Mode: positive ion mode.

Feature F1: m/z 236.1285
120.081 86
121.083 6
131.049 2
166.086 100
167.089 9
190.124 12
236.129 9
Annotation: Putatively Phe-C4:0 (C13H17NO3, [M+H]+): CCCC(=O)NC(Cc1ccccc1)C(=O)O. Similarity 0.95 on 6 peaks. Retention 209 s.
Peaks:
- 120.081: C8H10N+ phenylalanine immonium
- 131.049: C9H7O+
- 166.086: C9H12NO2+ (piece *NC(Cc1ccccc1)C(=O)O)
- 236.129: C13H18NO3+ (precursor)

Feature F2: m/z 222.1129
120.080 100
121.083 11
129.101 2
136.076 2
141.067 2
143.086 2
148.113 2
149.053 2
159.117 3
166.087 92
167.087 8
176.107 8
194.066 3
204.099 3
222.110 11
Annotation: Level 2: C12H15NO3 | [M+H]+ | CCC(=O)NC(Cc1ccccc1)C(=O)O. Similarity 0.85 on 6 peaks. Retention 186 s.
Peaks:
- 120.080: C8H10N+ phenylalanine immonium
- 148.113: C10H14N+
- 166.087: C9H12NO2+ (piece *NC(Cc1ccccc1)C(=O)O)
- 176.107: C11H14NO+

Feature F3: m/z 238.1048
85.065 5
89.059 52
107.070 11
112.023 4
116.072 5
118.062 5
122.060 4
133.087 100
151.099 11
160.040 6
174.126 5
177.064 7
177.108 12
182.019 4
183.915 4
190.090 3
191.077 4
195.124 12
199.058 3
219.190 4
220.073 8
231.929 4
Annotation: The ion is C10H17NNaO4+. This ion alone may not settle the call. Retention 119 s.
Peaks:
- 85.065: C5H9O+
- 89.059: C4H9O2+
- 107.070: C4H11O3+
- 118.062: C6H9NNa+
- 133.087: C6H13O3+
- 151.099: C9H13NO+•

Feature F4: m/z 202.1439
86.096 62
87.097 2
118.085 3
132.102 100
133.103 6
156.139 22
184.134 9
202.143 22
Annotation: Likely formula C10H19NO3 ([M+H]+, ion C10H20NO3+). Likely class: Carboxylic acids and derivatives. Retention 199 s.
Structure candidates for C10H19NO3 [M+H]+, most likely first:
- 6% 3-methyl-2-(2-methylpropanoylamino)pentanoic acid, CCC(C)C(NC(=O)C(C)C)C(=O)O
- 4% C4:0 N-Acyl Leucine, CCCC(=O)NC(CC(C)C)C(=O)O
- 90% none of these
Peaks:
- 86.096: C5H12N+
- 132.102: C6H14NO2+
- 156.139: C9H18NO+
- 184.134: C10H18NO2+
- 202.143: C10H20NO3+ (precursor)

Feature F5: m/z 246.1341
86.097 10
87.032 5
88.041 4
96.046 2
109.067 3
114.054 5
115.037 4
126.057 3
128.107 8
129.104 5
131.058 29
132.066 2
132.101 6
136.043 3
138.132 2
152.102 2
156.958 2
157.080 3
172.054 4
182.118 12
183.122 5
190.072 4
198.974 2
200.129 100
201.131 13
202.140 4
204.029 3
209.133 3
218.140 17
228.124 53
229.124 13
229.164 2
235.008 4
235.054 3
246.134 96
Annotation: The ion is C11H20NO5+. Likely class: Carboxylic acids and derivatives. Retention 31 s.
Peaks:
- 114.054: C5H8NO2+
- 128.107: C7H14NO+
- 132.101: C6H14NO2+
- 182.118: C10H16NO2+
- 200.129: C10H18NO3+
- 228.124: C11H18NO4+
- 246.134: C11H20NO5+ (precursor)

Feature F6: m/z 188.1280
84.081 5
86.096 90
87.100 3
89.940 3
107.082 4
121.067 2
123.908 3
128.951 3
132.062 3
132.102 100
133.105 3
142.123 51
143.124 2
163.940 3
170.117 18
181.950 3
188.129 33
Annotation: Likely formula C9H17NO3 ([M+H]+, ion C9H18NO3+). Likely class: Carboxylic acids and derivatives. Retention 174 s.
Structure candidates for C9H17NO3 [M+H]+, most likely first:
- 21% 4-methyl-2-(propanoylamino)pentanoic acid, CCC(=O)NC(CC(C)C)C(=O)O
- 79% none of these
Peaks:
- 84.081: C5H10N+
- 86.096: C5H12N+
- 132.102: C6H14NO2+
- 142.123: C8H16NO+
- 170.117: C9H16NO2+
- 188.129: C9H18NO3+ (precursor)

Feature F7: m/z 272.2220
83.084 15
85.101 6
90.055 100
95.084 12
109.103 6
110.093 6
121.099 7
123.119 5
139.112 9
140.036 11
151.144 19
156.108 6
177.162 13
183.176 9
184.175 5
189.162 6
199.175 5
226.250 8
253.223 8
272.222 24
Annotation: Likely formula C15H29NO3 ([M+H]+, ion C15H30NO3+). Likely class: Carboxylic acids and derivatives. Retention 344 s.
Peaks:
- 85.101: C6H13+
- 90.055: C3H8NO2+
- 139.112: C9H15O+
- 272.222: C15H30NO3+ (precursor)

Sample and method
Organism or sample type: Homo sapiens
Mass spectrometer: maXis impact HD
Method: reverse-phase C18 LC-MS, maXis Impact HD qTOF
Material: stool (fecal swab)
Extract: 90% ethanol-water
Title: American Gut Phase 1 - Metabolomics
